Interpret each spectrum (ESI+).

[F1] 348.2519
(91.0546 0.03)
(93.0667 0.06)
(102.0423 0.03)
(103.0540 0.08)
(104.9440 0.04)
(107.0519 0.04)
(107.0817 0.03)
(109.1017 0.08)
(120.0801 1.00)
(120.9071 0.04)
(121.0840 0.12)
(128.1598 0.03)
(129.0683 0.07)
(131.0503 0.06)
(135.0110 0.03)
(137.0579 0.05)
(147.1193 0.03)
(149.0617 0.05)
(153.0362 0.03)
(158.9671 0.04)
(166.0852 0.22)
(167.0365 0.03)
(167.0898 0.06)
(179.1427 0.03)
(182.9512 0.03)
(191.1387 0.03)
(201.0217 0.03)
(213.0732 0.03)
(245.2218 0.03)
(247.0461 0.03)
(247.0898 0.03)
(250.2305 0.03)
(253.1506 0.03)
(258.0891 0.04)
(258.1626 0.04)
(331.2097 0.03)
The ion is C21H34NO3+. Class: Carboxylic acids and derivatives. Observed at 10.1 min.
Peaks:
- 103.0540 C8H7+
- 109.1017 C8H13+
- 120.0801 C8H10N+
- 166.0852 C9H12NO2+ loss of C12H22O

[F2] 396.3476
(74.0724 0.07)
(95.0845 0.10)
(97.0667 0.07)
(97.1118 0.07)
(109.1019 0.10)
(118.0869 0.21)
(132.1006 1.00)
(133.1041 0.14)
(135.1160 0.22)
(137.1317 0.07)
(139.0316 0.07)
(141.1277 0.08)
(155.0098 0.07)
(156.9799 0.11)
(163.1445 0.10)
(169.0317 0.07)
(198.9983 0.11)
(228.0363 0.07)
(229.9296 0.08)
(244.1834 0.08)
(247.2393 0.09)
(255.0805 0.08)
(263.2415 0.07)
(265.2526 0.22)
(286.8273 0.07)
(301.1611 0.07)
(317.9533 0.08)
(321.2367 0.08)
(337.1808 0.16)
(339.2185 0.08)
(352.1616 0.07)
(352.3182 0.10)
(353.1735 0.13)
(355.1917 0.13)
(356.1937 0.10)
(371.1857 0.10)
The ion is C24H46NO3+. Observed at 10.5 min.
Peaks:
- 95.0845 C7H11+
- 109.1019 C8H13+
- 118.0869 C5H12NO2+
- 132.1006 C6H14NO2+
- 135.1160 C10H15+
- 137.1317 C10H17+
- 141.1277 C9H17O+
- 265.2526 C18H33O+ loss of C6H13NO2
- 352.3182 C22H42NO2+ loss of C2H4O

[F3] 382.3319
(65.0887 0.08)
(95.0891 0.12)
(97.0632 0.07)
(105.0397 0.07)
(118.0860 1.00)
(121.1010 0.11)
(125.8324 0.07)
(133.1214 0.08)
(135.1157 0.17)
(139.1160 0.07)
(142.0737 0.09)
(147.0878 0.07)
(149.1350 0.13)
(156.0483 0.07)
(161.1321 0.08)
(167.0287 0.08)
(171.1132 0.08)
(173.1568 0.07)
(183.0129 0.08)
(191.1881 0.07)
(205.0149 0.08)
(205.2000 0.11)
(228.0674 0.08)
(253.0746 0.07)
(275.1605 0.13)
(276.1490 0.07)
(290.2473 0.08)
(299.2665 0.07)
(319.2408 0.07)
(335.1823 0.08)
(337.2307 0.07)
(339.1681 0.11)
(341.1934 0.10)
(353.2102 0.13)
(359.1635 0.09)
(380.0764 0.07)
The ion is C23H44NO3+. Class: Carboxylic acids and derivatives. Observed at 10.1 min.
Peaks:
- 118.0860 C5H12NO2+
- 121.1010 C9H13+
- 133.1214 C7H17O2+
- 135.1157 C10H15+
- 161.1321 C12H17+

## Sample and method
The study covers: Homo sapiens, Rattus norvegicus
MS platform: maXis
Preparation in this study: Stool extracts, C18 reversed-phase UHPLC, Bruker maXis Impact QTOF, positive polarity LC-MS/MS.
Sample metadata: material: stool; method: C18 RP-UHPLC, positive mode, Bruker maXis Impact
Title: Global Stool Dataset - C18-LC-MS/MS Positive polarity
